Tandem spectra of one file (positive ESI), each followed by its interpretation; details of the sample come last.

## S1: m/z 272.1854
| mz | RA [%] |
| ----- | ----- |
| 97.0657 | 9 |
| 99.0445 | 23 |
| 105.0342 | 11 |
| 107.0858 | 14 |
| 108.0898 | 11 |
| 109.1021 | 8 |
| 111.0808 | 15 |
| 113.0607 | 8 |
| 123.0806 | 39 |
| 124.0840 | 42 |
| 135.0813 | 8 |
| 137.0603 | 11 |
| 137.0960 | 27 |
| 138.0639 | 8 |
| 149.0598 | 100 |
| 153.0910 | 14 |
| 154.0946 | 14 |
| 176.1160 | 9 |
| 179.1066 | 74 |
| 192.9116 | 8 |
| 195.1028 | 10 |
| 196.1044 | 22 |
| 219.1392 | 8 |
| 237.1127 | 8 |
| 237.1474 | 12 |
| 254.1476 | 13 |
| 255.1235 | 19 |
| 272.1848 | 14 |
Ion C14H26NO4+, likely [M+NH4]+ of C14H22O4; structure open. tR 6.0 min.

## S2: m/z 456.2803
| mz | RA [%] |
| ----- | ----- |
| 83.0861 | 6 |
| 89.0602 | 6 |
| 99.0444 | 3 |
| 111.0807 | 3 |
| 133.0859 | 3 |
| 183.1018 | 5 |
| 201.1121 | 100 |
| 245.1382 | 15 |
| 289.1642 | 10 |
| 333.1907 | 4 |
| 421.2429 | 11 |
Peaks explained: 245.1382 C12H21O5+, 201.1121 C10H17O4+. Ion C20H42NO10+, likely [M+NH4]+ of C20H38O10; structure open. tR 5.8 min.
Chance of each structure for C20H38O10 [M+NH4]+: O=C(O)CCCCCCC(=O)OCCOCCOCCOCCOCCOCCO (in silico) 0.18; not listed 0.82

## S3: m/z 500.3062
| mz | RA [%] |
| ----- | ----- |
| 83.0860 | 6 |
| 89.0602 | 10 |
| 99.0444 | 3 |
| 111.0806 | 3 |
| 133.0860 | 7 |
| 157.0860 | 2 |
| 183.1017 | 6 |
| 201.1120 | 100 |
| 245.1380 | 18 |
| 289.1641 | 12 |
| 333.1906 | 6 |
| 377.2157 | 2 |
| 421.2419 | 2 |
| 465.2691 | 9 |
Ion C22H46NO11+, likely [M+NH4]+ of C22H42O11; structure open. tR 6.0 min.

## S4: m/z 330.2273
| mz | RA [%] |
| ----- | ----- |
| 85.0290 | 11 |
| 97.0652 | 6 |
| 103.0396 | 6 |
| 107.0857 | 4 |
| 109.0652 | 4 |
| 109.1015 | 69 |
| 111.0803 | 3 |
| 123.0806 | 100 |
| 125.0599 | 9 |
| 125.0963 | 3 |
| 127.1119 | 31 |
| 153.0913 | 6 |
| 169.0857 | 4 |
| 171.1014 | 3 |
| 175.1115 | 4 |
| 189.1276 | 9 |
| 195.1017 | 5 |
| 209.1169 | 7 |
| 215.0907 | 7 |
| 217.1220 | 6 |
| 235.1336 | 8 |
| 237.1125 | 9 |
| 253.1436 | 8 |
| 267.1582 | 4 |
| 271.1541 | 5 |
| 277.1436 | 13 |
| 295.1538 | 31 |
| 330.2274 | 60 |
Peaks explained: 253.1436 C14H21O4+, 235.1336 C14H19O3+, 127.1119 C8H15O+, 125.0599 C7H9O2+, 109.1015 C8H13+, 85.0290 C4H5O2+. Ion formula C17H32NO5+; adduct and structure open. tR 5.9 min.

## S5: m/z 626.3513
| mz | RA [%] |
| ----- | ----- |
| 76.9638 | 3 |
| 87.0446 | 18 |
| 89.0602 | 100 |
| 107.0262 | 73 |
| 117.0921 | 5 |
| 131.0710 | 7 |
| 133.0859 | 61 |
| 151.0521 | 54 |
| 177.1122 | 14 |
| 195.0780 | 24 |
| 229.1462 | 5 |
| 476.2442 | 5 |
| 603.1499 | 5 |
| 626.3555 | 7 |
Ion C26H57ClNO13+, likely [M+NH4]+ of C26H53ClO13; structure open. tR 5.9 min.
Chance of each structure for C26H53ClO13 [M+NH4]+: OCCOCCOCCOCCOCCOCCOCCOCCOCCOCCOCCOCCOCCCl 0.43; not listed 0.57

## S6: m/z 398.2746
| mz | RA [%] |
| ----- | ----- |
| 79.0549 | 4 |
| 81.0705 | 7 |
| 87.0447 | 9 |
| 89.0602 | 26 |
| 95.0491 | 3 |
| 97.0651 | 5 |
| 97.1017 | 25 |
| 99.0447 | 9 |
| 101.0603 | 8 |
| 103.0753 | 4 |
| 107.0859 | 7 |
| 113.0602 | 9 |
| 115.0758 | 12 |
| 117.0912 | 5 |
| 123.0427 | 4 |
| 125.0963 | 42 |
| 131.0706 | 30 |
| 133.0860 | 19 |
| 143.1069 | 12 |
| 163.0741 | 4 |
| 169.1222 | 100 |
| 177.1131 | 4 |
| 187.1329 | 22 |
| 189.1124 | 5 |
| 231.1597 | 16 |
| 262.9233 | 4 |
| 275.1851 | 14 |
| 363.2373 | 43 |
Assigned ions: 169.1222 C10H17O2+, 131.0706 C6H11O3+, 125.0963 C8H13O+, 89.0602 C4H9O2+. Ion C18H40NO8+, likely [M+NH4]+ of C18H36O8; structure open. tR 6.0 min.

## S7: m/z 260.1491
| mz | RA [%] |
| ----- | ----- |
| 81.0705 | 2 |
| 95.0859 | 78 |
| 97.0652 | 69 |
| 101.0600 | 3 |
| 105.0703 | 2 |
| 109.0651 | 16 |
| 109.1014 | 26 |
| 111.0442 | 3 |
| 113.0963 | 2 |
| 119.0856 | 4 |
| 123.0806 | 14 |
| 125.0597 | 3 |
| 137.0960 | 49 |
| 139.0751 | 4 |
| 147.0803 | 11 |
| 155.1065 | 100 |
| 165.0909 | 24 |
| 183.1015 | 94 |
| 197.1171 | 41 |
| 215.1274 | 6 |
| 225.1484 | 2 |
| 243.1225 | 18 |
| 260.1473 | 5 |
Ion formula C12H22NO5+; adduct and structure open. tR 6.0 min.

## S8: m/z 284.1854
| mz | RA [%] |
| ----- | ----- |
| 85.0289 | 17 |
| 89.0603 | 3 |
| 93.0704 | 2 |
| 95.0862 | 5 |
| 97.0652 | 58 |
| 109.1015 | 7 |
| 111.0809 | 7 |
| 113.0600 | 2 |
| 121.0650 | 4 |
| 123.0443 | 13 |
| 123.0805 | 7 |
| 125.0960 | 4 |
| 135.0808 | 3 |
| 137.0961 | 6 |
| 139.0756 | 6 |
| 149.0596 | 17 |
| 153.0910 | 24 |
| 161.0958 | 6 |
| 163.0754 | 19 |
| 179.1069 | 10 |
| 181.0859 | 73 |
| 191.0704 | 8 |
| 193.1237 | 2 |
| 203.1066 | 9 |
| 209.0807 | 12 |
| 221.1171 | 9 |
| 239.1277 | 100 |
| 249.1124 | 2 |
Fragments: 239.1277 C13H19O4+, 181.0859 C10H13O3+, 153.0910 C9H13O2+, 97.0652 C6H9O+. Ion formula C15H26NO4+; adduct and structure open. tR 5.7 min.

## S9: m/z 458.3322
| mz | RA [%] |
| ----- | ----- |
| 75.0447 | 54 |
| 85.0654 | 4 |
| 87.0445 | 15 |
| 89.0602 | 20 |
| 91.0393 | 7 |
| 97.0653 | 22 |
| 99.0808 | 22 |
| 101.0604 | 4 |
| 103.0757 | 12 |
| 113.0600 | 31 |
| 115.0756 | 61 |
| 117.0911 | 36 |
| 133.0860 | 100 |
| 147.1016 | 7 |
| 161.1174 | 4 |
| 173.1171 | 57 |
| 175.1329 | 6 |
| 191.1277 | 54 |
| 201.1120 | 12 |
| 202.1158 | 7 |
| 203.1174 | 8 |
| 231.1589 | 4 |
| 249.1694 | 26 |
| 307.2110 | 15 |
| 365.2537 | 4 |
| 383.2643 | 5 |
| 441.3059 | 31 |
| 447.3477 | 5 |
Ion C21H48NO9+, likely [M+NH4]+ of C21H44O9; structure open. Likely class: Organooxygen compounds. tR 5.8 min.

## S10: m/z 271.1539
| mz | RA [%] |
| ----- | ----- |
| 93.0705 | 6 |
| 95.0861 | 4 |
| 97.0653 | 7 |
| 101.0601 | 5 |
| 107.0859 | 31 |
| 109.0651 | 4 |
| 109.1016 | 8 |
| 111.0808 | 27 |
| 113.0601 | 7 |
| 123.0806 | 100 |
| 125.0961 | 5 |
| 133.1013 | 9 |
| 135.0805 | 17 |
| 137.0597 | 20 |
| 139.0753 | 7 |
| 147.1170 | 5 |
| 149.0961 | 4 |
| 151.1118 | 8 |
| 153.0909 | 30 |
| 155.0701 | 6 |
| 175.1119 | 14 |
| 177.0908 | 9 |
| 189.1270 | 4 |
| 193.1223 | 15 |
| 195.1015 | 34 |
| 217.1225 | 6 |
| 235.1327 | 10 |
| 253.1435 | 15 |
Assigned ions: 195.1015 C11H15O3+, 153.0909 C9H13O2+, 111.0808 C7H11O+, 107.0859 C8H11+. Ion C14H23O5+, likely [M+H]+ of C14H22O5; structure open. tR 6.0 min.

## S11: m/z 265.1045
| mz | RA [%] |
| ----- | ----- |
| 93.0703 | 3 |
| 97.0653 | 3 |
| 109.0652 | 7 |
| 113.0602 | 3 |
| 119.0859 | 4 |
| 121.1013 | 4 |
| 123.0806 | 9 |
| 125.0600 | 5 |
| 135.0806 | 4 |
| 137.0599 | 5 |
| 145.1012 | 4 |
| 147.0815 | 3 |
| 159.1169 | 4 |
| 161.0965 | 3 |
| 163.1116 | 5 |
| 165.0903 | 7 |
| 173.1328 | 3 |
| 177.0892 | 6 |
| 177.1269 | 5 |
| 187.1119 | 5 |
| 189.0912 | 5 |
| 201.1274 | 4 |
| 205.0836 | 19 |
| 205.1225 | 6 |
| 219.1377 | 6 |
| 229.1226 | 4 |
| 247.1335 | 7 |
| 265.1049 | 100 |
Ion C12H18NaO5+, likely [M+Na]+ of C12H18O5; structure open. tR 6.1 min.

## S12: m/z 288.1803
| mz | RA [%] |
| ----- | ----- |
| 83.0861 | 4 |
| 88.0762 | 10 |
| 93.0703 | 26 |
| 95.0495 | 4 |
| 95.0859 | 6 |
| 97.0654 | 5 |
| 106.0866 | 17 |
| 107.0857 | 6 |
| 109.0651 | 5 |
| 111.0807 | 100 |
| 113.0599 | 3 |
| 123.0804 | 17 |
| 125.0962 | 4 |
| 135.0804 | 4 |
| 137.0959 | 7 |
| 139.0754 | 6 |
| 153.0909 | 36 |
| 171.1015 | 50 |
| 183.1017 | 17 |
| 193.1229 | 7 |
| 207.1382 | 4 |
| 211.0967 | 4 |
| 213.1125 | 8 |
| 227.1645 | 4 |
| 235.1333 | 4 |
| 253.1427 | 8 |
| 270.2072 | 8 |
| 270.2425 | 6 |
Ion formula C14H26NO5+; adduct and structure open. tR 6.0 min.

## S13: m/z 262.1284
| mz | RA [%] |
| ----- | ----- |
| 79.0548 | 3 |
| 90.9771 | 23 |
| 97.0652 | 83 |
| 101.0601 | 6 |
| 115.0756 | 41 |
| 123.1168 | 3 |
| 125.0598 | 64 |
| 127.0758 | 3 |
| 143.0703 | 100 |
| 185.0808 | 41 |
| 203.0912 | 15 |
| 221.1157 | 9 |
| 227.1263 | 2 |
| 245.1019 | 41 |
Ion formula C11H20NO6+; adduct and structure open. tR 5.6 min.

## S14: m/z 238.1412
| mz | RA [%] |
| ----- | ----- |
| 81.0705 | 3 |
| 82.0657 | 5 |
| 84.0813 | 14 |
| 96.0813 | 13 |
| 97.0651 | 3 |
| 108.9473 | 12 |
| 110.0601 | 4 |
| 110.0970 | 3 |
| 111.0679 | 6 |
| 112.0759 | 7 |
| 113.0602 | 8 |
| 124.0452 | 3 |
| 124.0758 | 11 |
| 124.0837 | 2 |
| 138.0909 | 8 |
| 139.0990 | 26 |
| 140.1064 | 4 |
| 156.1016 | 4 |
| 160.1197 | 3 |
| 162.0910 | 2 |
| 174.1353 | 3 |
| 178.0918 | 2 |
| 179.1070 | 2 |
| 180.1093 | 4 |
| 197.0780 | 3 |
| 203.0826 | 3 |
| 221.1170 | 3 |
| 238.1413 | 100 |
Ion C11H21NNaO3+, likely [M+Na]+ of C11H21NO3; structure open. Another ion of the same compound would help confirm this. tR 5.8 min.

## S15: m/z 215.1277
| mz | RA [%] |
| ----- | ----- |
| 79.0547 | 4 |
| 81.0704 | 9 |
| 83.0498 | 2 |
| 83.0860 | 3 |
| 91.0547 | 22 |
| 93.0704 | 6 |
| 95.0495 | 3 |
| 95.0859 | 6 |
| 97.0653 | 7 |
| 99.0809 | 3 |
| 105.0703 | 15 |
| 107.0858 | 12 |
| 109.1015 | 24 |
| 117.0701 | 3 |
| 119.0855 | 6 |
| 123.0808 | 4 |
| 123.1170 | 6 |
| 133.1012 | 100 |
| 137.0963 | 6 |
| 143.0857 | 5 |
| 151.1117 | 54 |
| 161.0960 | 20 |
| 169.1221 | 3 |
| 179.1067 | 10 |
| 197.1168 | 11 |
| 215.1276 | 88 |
Fragments: 151.1117 C10H15O+, 133.1012 C10H13+, 109.1015 C8H13+. [M+H]+ of C11H18O4. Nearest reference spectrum 2-Undecenedioic acid, O=C(O)C=CCCCCCCCC(=O)O; the fit is partial, so an isomer is as likely. Lipid shorthand: FA 11:2;O2. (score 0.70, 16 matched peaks). tR 6.0 min.

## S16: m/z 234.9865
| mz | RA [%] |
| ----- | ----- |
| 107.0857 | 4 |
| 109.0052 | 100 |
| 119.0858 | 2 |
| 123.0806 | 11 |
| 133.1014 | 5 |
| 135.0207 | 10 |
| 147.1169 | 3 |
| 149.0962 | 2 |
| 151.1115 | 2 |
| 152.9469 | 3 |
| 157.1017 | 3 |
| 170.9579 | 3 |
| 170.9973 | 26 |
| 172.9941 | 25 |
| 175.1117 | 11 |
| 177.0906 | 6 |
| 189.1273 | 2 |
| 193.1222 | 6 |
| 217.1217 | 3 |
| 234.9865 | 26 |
No confident match or formula. tR 5.9 min.

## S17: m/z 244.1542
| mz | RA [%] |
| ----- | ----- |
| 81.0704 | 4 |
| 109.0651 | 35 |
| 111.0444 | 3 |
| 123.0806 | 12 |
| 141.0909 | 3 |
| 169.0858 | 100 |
Main product ions: 169.0858 C9H13O3+, 109.0651 C7H9O+. Ion formula C12H22NO4+; adduct and structure open. tR 6.0 min.

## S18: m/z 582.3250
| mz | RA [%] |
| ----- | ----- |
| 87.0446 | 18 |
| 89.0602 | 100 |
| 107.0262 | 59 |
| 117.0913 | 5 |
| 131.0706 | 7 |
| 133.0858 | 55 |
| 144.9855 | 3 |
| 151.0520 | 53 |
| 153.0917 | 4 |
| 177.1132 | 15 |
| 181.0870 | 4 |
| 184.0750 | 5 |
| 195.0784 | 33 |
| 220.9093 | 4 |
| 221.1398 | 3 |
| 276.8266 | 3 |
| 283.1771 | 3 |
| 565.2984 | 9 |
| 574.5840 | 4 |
Main product ions: 133.0858 C6H13O3+, 107.0262 C4H8ClO+, 89.0602 C4H9O2+. Ion C24H53ClNO12+, likely [M+NH4]+ of C24H49ClO12; structure open. tR 5.7 min.
Chance of each structure for C24H49ClO12 [M+NH4]+: OCCOCCOCCOCCOCCOCCOCCOCCOCCOCCOCCOCCCl 0.47; not listed 0.53

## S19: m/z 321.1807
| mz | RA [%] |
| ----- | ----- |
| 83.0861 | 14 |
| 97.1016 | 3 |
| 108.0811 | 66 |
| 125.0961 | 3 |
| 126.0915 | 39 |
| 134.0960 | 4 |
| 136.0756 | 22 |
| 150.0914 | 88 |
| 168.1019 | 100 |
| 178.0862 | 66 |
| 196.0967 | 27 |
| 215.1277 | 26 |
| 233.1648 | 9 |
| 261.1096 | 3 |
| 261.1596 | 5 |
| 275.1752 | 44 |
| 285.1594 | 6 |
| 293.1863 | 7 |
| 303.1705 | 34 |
Assigned ions: 275.1752 C16H23N2O2+, 178.0862 C10H12NO2+, 168.1019 C9H14NO2+, 150.0914 C9H12NO+, 126.0915 C7H12NO+, 108.0811 C7H10N+. Ion C17H25N2O4+, likely [M+H]+ of C17H24N2O4; structure open. tR 6.0 min.

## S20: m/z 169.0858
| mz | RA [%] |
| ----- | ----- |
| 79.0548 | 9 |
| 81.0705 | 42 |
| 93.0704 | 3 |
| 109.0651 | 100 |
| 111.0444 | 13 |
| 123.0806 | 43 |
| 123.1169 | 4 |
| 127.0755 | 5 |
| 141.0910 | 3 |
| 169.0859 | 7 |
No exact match. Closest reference: Vanylglycol, COc1cc(C(O)CO)ccc1O ([M+H-H2O]+ 167.0703), shifted by +2.0157 (+H2). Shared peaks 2, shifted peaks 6. Ion formula C9H13O3+. Treat the relationship as a lead only. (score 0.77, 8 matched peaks) Possibly an in-source product of S17. tR 6.0 min.

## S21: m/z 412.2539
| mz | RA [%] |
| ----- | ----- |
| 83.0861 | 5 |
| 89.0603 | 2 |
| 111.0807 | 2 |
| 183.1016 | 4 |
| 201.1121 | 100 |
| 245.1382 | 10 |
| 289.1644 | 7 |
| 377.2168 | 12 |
Ion C18H38NO9+, likely [M+NH4]+ of C18H34O9; structure open. tR 5.7 min.
Chance of each structure for C18H34O9 [M+NH4]+: O=C(O)CCCCCCC(=O)OCCOCCOCCOCCOCCO (in silico) 0.20; not listed 0.80

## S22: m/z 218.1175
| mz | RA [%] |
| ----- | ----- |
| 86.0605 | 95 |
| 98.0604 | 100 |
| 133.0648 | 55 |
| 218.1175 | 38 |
Peaks explained: 133.0648 C9H9O+, 98.0604 C5H8NO+, 86.0605 C4H8NO+. Ion formula C13H16NO2+; adduct and structure open. tR 5.8 min.
Chance of each structure for C13H15NO2 [M+H]+: 1-(3-oxo-3-phenylpropyl)pyrrolidin-2-one, O=C(CCN1CCCC1=O)c1ccccc1 0.13; O=C1CCCN1C1c2ccccc2CC1O 0.11; not listed 0.76

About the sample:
Acquired on: Q Exactive
Study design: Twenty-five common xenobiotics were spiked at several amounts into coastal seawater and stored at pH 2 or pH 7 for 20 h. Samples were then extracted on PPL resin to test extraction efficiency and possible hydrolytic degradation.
Run type: blank
Dataset: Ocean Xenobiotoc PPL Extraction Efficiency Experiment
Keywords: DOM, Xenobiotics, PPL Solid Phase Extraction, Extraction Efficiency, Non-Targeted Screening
